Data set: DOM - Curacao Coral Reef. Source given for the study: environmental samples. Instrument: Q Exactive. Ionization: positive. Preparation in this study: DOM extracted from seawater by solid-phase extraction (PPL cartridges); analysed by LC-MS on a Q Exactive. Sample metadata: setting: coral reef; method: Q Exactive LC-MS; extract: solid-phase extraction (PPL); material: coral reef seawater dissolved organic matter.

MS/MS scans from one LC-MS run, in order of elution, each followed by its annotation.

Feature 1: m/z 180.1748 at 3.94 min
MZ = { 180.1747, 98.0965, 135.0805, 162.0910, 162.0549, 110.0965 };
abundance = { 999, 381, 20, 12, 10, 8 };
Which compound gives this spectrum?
The ion is C12H22N+.
Fragment ions: 98.0965 C6H12N+ (C6H10 lost); 180.1747 precursor

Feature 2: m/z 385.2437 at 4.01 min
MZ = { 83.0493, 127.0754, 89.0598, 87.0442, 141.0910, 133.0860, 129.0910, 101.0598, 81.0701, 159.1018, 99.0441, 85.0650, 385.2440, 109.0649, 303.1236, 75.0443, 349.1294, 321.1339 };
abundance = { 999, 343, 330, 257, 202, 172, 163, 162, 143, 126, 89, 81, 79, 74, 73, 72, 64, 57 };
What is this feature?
Ion C17H37O9+, likely [M+H]+ of C17H36O9; structure open.
Fragment ions: 75.0443 C3H7O2+; 81.0701 C6H9+; 83.0493 C5H7O+; 85.0650 C5H9O+; 87.0442 C4H7O2+; 89.0598 C4H9O2+; 99.0441 C5H7O2+; 101.0598 C5H9O2+; 109.0649 C7H9O+; 127.0754 C7H11O2+; 129.0910 C7H13O2+; 133.0860 C6H13O3+; 141.0910 C8H13O2+; 159.1018 C8H15O3+; 385.2440 precursor

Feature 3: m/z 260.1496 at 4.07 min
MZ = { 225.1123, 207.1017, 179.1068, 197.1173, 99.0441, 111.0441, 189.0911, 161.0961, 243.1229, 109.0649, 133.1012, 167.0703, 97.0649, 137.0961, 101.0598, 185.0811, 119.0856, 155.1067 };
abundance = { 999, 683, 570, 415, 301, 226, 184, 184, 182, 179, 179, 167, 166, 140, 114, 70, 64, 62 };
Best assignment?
The ion is C12H22NO5+.
Fragment ions: 97.0649 C6H9O+; 99.0441 C5H7O2+; 101.0598 C5H9O2+; 109.0649 C7H9O+; 111.0441 C6H7O2+; 119.0856 C9H11+; 133.1012 C10H13+; 137.0961 C9H13O+; 155.1067 C9H15O2+; 161.0961 C11H13O+ (CH9NO4 lost); 167.0703 C9H11O3+ (C3H11NO2 lost); 179.1068 C11H15O2+ (CH7NO3 lost); 185.0811 C9H13O4+ (C3H9NO lost); 189.0911 C12H13O2+ (H9NO3 lost); 197.1173 C11H17O3+ (CH5NO2 lost); 207.1017 C12H15O3+ (2 H2O + NH3 lost); 225.1123 C12H17O4+ (H2O + NH3 lost); 243.1229 C12H19O5+ (NH3 lost)

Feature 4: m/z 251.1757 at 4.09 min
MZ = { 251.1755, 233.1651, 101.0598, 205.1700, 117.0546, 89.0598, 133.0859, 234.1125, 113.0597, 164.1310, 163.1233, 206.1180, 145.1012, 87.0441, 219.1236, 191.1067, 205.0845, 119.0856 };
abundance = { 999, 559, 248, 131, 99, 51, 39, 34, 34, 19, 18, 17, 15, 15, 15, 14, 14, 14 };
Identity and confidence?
Ion C14H23N2O2+, likely [M+H]+ of C14H22N2O2; structure open.
Fragment ions: 101.0598 C5H9O2+; 113.0597 C6H9O2+; 205.1700 C13H21N2+ (CH2O2 lost); 233.1651 C14H21N2O+ (H2O lost); 251.1755 precursor

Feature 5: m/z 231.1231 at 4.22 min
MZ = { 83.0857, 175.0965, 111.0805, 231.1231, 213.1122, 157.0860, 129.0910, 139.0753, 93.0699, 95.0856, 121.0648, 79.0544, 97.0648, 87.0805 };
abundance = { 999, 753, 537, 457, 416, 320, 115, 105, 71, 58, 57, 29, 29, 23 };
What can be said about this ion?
The ion is C11H19O5+.
Structure candidates for C11H18O5 [M+H]+, most likely first: 8-(oxiran-2-ylmethoxy)-8-oxooctanoic acid, O=C(O)CCCCCCC(=O)OCC1CO1 (24%); O=C1CCCCCCC(=O)OC(CO)CO1 (in silico) (3%); other (73%)
Fragment ions: 83.0857 C6H11+; 93.0699 C7H9+; 95.0856 C7H11+; 111.0805 C7H11O+; 121.0648 C8H9O+; 129.0910 C7H13O2+; 139.0753 C8H11O2+ (C3H8O3 lost); 157.0860 C8H13O3+ (C3H6O2 lost); 175.0965 C8H15O4+ (C3H4O lost); 213.1122 C11H17O4+ (H2O lost); 231.1231 precursor

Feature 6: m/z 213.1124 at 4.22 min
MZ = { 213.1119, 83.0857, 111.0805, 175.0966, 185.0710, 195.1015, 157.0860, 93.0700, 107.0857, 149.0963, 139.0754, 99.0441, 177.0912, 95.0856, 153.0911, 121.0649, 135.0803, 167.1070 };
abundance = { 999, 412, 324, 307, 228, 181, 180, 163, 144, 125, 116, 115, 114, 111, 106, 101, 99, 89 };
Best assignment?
The ion is C11H17O4+. Possibly an in-source product of 5.
Fragment ions: 83.0857 C6H11+; 93.0700 C7H9+; 95.0856 C7H11+; 99.0441 C5H7O2+; 107.0857 C8H11+; 111.0805 C7H11O+; 121.0649 C8H9O+ (C3H8O3 lost); 135.0803 C9H11O+ (C2H6O3 lost); 139.0754 C8H11O2+ (C3H6O2 lost); 149.0963 C10H13O+ (CH2O2 + H2O lost); 153.0911 C9H13O2+ (C2H4O2 lost); 157.0860 C8H13O3+ (C3H4O lost); 167.1070 C10H15O2+ (CH2O2 lost); 175.0966 C8H15O4+ (C3H2 lost); 177.0912 C11H13O2+ (2 H2O lost); 195.1015 C11H15O3+ (H2O lost); 213.1119 precursor

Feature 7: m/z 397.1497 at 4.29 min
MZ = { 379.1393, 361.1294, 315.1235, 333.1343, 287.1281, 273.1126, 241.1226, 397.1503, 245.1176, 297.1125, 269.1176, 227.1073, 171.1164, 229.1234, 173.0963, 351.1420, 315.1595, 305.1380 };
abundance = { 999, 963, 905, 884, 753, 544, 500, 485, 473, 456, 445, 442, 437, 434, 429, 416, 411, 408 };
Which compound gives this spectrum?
The ion is C19H25O9+.
Fragment ions: 171.1164 C13H15+; 173.0963 C12H13O+; 227.1073 C15H15O2+; 229.1234 C15H17O2+; 241.1226 C16H17O2+; 245.1176 C15H17O3+; 269.1176 C17H17O3+; 273.1126 C16H17O4+; 287.1281 C17H19O4+; 297.1125 C18H17O4+; 305.1380 C17H21O5+ (C2H4O4 lost); 315.1235 C18H19O5+ (CH6O4 lost); 333.1343 C18H21O6+ (CH2O2 + H2O lost); 361.1294 C19H21O7+ (2 H2O lost); 379.1393 C19H23O8+ (H2O lost); 397.1503 precursor

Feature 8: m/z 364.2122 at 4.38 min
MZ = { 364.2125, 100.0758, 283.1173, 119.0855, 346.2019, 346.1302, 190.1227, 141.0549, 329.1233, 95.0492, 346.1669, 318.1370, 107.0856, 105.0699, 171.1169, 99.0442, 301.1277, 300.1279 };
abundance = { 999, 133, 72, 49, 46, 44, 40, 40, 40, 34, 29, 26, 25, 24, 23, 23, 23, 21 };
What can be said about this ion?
The ion is C20H30NO5+.
Fragment ions: 95.0492 C6H7O+; 99.0442 C5H7O2+; 100.0758 C5H10NO+; 105.0699 C8H9+; 107.0856 C8H11+; 119.0855 C9H11+; 141.0549 C7H9O3+; 171.1169 C13H15+; 190.1227 C12H16NO+; 346.2019 C20H28NO4+ (H2O lost); 364.2125 precursor

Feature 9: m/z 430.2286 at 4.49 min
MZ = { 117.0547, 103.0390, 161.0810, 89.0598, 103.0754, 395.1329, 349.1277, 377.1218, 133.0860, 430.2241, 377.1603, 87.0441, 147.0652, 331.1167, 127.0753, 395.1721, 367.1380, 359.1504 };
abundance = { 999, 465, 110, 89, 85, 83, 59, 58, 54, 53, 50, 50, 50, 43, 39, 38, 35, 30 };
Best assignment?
Ion C17H36NO11+, likely [M+NH4]+ of C17H32O11; structure open. Likely class: Carboxylic acids and derivatives.
Structure candidates for C17H32O11 [M+NH4]+, most likely first: COC(=O)COCCOCCOCCOCCOCCOCCOCC(=O)O (44%); other (56%)
Fragment ions: 87.0441 C4H7O2+; 89.0598 C4H9O2+; 103.0390 C4H7O3+; 103.0754 C5H11O2+; 117.0547 C5H9O3+; 133.0860 C6H13O3+; 147.0652 C6H11O4+; 161.0810 C7H13O4+; 430.2241 precursor

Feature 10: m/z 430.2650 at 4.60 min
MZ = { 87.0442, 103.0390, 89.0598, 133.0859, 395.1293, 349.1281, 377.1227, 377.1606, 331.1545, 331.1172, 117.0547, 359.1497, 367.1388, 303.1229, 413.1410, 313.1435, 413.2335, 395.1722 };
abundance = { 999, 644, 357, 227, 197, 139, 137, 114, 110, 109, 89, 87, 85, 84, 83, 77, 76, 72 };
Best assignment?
Ion C18H40NO10+, likely [M+NH4]+ of C18H36O10; structure open.
Fragment ions: 87.0442 C4H7O2+; 89.0598 C4H9O2+; 103.0390 C4H7O3+; 117.0547 C5H9O3+; 133.0859 C6H13O3+

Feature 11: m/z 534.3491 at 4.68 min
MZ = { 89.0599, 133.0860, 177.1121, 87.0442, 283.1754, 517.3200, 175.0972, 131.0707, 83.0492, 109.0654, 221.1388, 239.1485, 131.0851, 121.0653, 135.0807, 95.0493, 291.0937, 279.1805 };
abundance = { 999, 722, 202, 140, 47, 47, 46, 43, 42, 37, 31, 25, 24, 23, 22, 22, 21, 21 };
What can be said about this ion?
Ion C23H52NO12+, likely [M+NH4]+ of C23H48O12; structure open. Likely class: Organooxygen compounds.
Structure candidates for C23H48O12 [M+NH4]+, most likely first: CC(O)COCCOCCOCCOCCOCCOCCOCCOCCOCCOCCO (30%); COCCOCCOCCOCCOCCOCCOCCOCCOCCOCCOCCO (28%); OCCCOCCOCCOCCOCCOCCOCCOCCOCCOCCOCCO (12%); CC(CO)OCCOCCOCCOCCOCCOCCOCCOCCOCCOCCO (in silico) (3%); other (27%)
Fragment ions: 83.0492 C5H7O+; 87.0442 C4H7O2+; 89.0599 C4H9O2+; 131.0707 C6H11O3+; 133.0860 C6H13O3+; 175.0972 C8H15O4+; 177.1121 C8H17O4+; 283.1754 C12H27O7+

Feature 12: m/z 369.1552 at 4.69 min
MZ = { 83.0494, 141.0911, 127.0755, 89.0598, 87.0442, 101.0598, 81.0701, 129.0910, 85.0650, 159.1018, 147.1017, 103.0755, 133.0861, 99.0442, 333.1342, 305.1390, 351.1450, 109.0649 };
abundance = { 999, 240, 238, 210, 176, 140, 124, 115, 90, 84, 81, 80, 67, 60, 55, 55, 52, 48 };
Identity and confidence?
Tentative composition C18H25O8+.
Fragment ions: 81.0701 C6H9+; 83.0494 C5H7O+; 85.0650 C5H9O+; 87.0442 C4H7O2+; 89.0598 C4H9O2+; 99.0442 C5H7O2+; 101.0598 C5H9O2+; 103.0755 C5H11O2+; 109.0649 C7H9O+; 127.0755 C7H11O2+; 129.0910 C7H13O2+; 133.0861 C6H13O3+; 141.0911 C8H13O2+; 147.1017 C7H15O3+; 159.1018 C8H15O3+; 305.1390 C17H21O5+ (CH2O2 + H2O lost); 333.1342 C18H21O6+ (2 H2O lost); 351.1450 C18H23O7+ (H2O lost)

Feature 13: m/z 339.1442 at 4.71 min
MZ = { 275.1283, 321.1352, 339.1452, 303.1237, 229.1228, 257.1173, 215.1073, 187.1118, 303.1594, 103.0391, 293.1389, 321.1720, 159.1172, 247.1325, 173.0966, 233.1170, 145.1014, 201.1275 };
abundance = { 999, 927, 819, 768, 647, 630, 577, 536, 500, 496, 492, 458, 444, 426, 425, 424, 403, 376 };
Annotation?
Ion C17H23O7+, likely [M+H]+ of C17H22O7; structure open.
Fragment ions: 103.0391 C4H7O3+; 145.1014 C11H13+; 159.1172 C12H15+; 173.0966 C12H13O+; 187.1118 C13H15O+; 201.1275 C14H17O+; 215.1073 C14H15O2+; 229.1228 C15H17O2+; 233.1170 C14H17O3+; 247.1325 C15H19O3+ (C2H4O4 lost); 257.1173 C16H17O3+ (CH6O4 lost); 275.1283 C16H19O4+ (CH2O2 + H2O lost); 293.1389 C16H21O5+ (CH2O2 lost); 303.1237 C17H19O5+ (2 H2O lost); 339.1452 precursor

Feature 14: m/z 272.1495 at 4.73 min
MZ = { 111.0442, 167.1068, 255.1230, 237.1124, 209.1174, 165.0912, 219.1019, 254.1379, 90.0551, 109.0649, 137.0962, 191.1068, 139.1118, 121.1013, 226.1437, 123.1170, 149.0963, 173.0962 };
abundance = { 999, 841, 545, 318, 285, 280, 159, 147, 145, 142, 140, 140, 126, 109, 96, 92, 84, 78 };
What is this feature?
The ion is C13H22NO5+.
Fragment ions: 109.0649 C7H9O+; 111.0442 C6H7O2+; 121.1013 C9H13+; 123.1170 C9H15+; 137.0962 C9H13O+; 139.1118 C9H15O+; 149.0963 C10H13O+; 165.0912 C10H13O2+; 167.1068 C10H15O2+; 173.0962 C12H13O+ (CH9NO4 lost); 191.1068 C12H15O2+ (CH7NO3 lost); 209.1174 C12H17O3+ (CH5NO2 lost); 219.1019 C13H15O3+ (2 H2O + NH3 lost); 226.1437 C12H20NO3+ (CH2O2 lost); 237.1124 C13H17O4+ (H2O + NH3 lost); 254.1379 C13H20NO4+ (H2O lost); 255.1230 C13H19O5+ (NH3 lost)

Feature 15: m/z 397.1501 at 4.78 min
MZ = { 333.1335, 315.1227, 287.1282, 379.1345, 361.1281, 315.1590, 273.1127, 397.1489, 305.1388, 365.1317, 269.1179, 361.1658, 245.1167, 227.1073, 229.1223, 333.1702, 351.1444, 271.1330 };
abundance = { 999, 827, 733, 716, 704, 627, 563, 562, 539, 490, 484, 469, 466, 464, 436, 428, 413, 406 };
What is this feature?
Ion C19H25O9+, likely [M+H]+ of C19H24O9; structure open.
Fragment ions: 227.1073 C15H15O2+; 229.1223 C15H17O2+; 245.1167 C15H17O3+; 269.1179 C17H17O3+; 271.1330 C17H19O3+; 273.1127 C16H17O4+; 287.1282 C17H19O4+; 305.1388 C17H21O5+ (C2H4O4 lost); 315.1227 C18H19O5+ (CH6O4 lost); 333.1335 C18H21O6+ (CH2O2 + H2O lost); 351.1444 C18H23O7+ (CH2O2 lost); 361.1281 C19H21O7+ (2 H2O lost); 397.1489 precursor

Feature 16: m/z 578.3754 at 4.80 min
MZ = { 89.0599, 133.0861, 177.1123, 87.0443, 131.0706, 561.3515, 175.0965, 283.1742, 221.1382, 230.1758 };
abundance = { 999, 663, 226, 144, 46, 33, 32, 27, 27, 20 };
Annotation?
Ion C25H56NO13+, likely [M+NH4]+ of C25H52O13; structure open.
Structure candidates for C25H52O13 [M+NH4]+, most likely first: COCCOCCOCCOCCOCCOCCOCCOCCOCCOCCOCCOCCO (30%); CC(O)COCCOCCOCCOCCOCCOCCOCCOCCOCCOCCOCCO (13%); OCCCOCCOCCOCCOCCOCCOCCOCCOCCOCCOCCOCCO (in silico) (4%); other (53%)
Fragment ions: 87.0443 C4H7O2+; 89.0599 C4H9O2+; 131.0706 C6H11O3+; 133.0861 C6H13O3+; 177.1123 C8H17O4+

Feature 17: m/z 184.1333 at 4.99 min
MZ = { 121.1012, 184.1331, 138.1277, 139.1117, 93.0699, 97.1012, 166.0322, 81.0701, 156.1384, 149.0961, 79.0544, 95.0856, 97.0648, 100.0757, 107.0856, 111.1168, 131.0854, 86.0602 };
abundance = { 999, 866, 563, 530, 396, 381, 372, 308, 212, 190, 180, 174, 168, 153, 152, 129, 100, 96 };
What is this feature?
The ion is C10H18NO2+.
Fragment ions: 79.0544 C6H7+; 81.0701 C6H9+; 86.0602 C4H8NO+ (C6H10O lost); 93.0699 C7H9+ (C3H9NO2 lost); 95.0856 C7H11+ (C3H7NO2 lost); 97.0648 C6H9O+ (C4H9NO lost); 97.1012 C7H13+ (C3H5NO2 lost); 100.0757 C5H10NO+ (C5H8O lost); 107.0856 C8H11+ (C2H7NO2 lost); 111.1168 C8H15+ (C2H3NO2 lost); 121.1012 C9H13+ (CH5NO2 lost); 131.0854 C10H11+ (2 H2O + NH3 lost); 138.1277 C9H16N+ (CH2O2 lost); 139.1117 C9H15O+ (CH3NO lost); 149.0961 C10H13O+ (H2O + NH3 lost); 156.1384 C9H18NO+ (CO lost); 184.1331 precursor

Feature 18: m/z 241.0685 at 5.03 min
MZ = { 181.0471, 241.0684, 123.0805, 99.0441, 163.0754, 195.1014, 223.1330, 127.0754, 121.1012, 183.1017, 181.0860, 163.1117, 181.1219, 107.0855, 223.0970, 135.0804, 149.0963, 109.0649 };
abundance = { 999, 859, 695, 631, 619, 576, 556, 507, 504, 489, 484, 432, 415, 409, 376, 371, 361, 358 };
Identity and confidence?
Ion C9H14NaO6+, likely [M+Na]+ of C9H14O6; structure open.
Structure candidates for C9H14O6 [M+Na]+, most likely first: triacetin, CC(=O)OCC(COC(C)=O)OC(C)=O (20%); 1,1-diacetyloxypropan-2-yl acetate, CC(=O)OC(C)C(OC(C)=O)OC(C)=O (8%); other (72%)
Fragment ions: 99.0441 C5H7O2+; 109.0649 C7H9O+; 123.0805 C8H11O+; 127.0754 C7H11O2+; 181.0471 C7H10NaO4+ (C2H4O2 lost); 241.0684 precursor

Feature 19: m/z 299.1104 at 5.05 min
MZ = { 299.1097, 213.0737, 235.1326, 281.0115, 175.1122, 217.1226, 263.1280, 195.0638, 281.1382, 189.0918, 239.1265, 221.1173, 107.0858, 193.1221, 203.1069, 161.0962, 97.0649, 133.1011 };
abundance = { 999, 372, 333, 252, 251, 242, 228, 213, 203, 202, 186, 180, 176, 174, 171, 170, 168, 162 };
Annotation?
Ion C12H20NaO7+, likely [M+Na]+ of C12H20O7; structure open.
Structure candidates for C12H20O7 [M+Na]+, most likely first: 3R-[3R-(3R-Hydroxybutyryloxy)-butyryloxy)buteric acid, CC(O)CC(=O)OC(C)CC(=O)OC(C)CC(=O)O (21%); other (79%)
Fragment ions: 97.0649 C6H9O+; 107.0858 C8H11+; 133.1011 C10H13+; 161.0962 C11H13O+; 195.0638 C8H12NaO4+; 213.0737 C8H14NaO5+ (C4H6O2 lost); 299.1097 precursor

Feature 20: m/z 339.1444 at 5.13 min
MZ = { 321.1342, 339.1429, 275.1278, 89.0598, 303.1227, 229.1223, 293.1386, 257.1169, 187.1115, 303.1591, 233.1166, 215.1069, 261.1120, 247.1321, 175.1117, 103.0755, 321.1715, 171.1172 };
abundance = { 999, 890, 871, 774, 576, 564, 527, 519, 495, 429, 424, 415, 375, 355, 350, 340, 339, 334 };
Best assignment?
The ion is C17H23O7+.
Fragment ions: 89.0598 C4H9O2+; 103.0755 C5H11O2+; 171.1172 C13H15+; 175.1117 C12H15O+; 187.1115 C13H15O+; 215.1069 C14H15O2+; 229.1223 C15H17O2+; 233.1166 C14H17O3+; 247.1321 C15H19O3+ (C2H4O4 lost); 257.1169 C16H17O3+ (CH6O4 lost); 261.1120 C15H17O4+ (C2H6O3 lost); 275.1278 C16H19O4+ (CH2O2 + H2O lost); 293.1386 C16H21O5+ (CH2O2 lost); 303.1227 C17H19O5+ (2 H2O lost); 321.1342 C17H21O6+ (H2O lost); 339.1429 precursor

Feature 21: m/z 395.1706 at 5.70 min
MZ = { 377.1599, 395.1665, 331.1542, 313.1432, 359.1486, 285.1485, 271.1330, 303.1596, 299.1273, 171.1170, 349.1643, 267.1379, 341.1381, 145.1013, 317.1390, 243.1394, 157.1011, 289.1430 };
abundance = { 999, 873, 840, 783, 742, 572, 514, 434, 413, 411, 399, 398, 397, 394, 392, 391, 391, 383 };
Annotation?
Unknown.

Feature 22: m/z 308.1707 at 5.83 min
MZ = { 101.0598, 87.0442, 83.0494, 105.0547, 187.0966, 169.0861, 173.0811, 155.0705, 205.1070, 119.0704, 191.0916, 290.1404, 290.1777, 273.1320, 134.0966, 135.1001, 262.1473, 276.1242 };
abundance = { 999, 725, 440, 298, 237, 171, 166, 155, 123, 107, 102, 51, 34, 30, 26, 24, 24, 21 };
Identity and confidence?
Ion C13H26NO7+, likely [M+NH4]+ of C13H22O7; structure open.
Structure candidates for C13H22O7 [M+NH4]+, most likely first: COC(=O)CC(C)OC(=O)CC(C)OC(=O)CC(C)O (13%); 3-[3-(4-hydroxybutanoyloxy)pentanoyloxy]butanoic acid, CCC(CC(=O)OC(C)CC(=O)O)OC(=O)CCCO (4%); other (83%)
Fragment ions: 83.0494 C5H7O+; 87.0442 C4H7O2+; 101.0598 C5H9O2+; 105.0547 C4H9O3+; 119.0704 C5H11O3+; 155.0705 C8H11O3+; 169.0861 C9H13O3+; 173.0811 C8H13O4+; 187.0966 C9H15O4+; 191.0916 C8H15O5+; 205.1070 C9H17O5+

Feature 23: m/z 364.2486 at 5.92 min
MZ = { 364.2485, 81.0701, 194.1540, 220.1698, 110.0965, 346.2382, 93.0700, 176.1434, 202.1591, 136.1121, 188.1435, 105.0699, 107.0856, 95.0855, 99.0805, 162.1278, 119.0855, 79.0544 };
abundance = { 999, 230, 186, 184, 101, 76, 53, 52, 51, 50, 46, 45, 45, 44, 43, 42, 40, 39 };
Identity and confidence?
The ion is C21H34NO4+.
Fragment ions: 79.0544 C6H7+; 81.0701 C6H9+; 93.0700 C7H9+; 95.0855 C7H11+; 99.0805 C6H11O+; 105.0699 C8H9+; 107.0856 C8H11+; 110.0965 C7H12N+; 119.0855 C9H11+; 136.1121 C9H14N+; 162.1278 C11H16N+; 176.1434 C12H18N+; 188.1435 C13H18N+; 194.1540 C12H20NO+; 202.1591 C14H20N+; 220.1698 C14H22NO+; 346.2382 C21H32NO3+ (H2O lost); 364.2485 precursor

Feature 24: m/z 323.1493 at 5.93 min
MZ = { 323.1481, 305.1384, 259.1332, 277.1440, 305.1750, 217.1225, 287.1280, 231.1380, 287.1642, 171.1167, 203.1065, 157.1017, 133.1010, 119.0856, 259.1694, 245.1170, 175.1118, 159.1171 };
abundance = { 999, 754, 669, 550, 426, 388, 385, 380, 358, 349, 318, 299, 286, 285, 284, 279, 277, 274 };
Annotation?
Ion C17H23O6+, likely [M+H]+ of C17H22O6; structure open.
Fragment ions: 119.0856 C9H11+; 133.1010 C10H13+; 157.1017 C12H13+; 159.1171 C12H15+; 171.1167 C13H15+; 175.1118 C12H15O+; 203.1065 C13H15O2+; 217.1225 C14H17O2+; 231.1380 C15H19O2+ (C2H4O4 lost); 245.1170 C15H17O3+ (C2H6O3 lost); 259.1332 C16H19O3+ (CH2O2 + H2O lost); 277.1440 C16H21O4+ (CH2O2 lost); 287.1280 C17H19O4+ (2 H2O lost); 305.1384 C17H21O5+ (H2O lost); 323.1481 precursor

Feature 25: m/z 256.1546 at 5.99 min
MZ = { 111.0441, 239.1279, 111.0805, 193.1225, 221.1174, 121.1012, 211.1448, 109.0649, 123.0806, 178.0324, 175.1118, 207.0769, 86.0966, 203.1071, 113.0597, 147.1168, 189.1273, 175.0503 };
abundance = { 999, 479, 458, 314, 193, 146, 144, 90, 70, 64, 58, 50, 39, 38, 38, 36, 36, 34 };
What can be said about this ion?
The ion is C13H22NO4+.
Fragment ions: 109.0649 C7H9O+; 111.0441 C6H7O2+; 111.0805 C7H11O+; 121.1012 C9H13+; 123.0806 C8H11O+; 175.1118 C12H15O+ (CH7NO3 lost); 193.1225 C12H17O2+ (CH5NO2 lost); 221.1174 C13H17O3+ (H2O + NH3 lost); 239.1279 C13H19O4+ (NH3 lost)

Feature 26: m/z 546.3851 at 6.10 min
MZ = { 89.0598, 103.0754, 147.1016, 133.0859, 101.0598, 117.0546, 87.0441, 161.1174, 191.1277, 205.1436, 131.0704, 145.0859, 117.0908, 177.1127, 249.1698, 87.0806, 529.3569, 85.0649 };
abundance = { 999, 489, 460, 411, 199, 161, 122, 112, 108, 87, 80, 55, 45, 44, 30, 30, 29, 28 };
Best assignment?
Ion C25H56NO11+, likely [M+NH4]+ of C25H52O11; structure open.
Fragment ions: 87.0441 C4H7O2+; 89.0598 C4H9O2+; 101.0598 C5H9O2+; 103.0754 C5H11O2+; 117.0546 C5H9O3+; 117.0908 C6H13O2+; 131.0704 C6H11O3+; 133.0859 C6H13O3+; 145.0859 C7H13O3+; 147.1016 C7H15O3+; 161.1174 C8H17O3+; 177.1127 C8H17O4+; 191.1277 C9H19O4+; 205.1436 C10H21O4+

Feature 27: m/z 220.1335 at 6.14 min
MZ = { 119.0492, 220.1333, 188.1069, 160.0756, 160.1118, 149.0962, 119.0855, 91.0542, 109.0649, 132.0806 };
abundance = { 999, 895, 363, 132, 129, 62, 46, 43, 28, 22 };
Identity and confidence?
The ion is C13H18NO2+. Likely class: Benzene and substituted derivatives.
Fragment ions: 91.0542 C7H7+; 119.0492 C8H7O+; 119.0855 C9H11+; 149.0962 C10H13O+ (C3H5NO lost); 160.0756 C10H10NO+ (C3H8O lost); 160.1118 C11H14N+ (C2H4O2 lost); 188.1069 C12H14NO+ (CH4O lost); 220.1333 precursor

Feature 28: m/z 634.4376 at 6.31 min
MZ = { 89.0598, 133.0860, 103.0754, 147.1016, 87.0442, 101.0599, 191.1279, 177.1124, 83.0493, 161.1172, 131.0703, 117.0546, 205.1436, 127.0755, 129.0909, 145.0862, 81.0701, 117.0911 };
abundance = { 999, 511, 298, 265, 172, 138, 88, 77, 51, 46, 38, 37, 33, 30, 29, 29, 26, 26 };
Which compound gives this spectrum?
Ion C29H64NO13+, likely [M+NH4]+ of C29H60O13; structure open.
Fragment ions: 83.0493 C5H7O+; 87.0442 C4H7O2+; 89.0598 C4H9O2+; 101.0599 C5H9O2+; 103.0754 C5H11O2+; 133.0860 C6H13O3+; 147.1016 C7H15O3+; 161.1172 C8H17O3+; 177.1124 C8H17O4+; 191.1279 C9H19O4+

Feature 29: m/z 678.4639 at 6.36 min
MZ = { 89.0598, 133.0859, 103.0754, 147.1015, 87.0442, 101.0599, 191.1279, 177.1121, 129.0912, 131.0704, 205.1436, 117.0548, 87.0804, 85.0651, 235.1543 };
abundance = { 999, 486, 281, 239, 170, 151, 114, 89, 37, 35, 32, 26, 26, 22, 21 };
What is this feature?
Ion C31H68NO14+, likely [M+NH4]+ of C31H64O14; structure open. Likely class: Organooxygen compounds.
Fragment ions: 87.0442 C4H7O2+; 89.0598 C4H9O2+; 101.0599 C5H9O2+; 103.0754 C5H11O2+; 133.0859 C6H13O3+; 147.1015 C7H15O3+; 177.1121 C8H17O4+; 191.1279 C9H19O4+
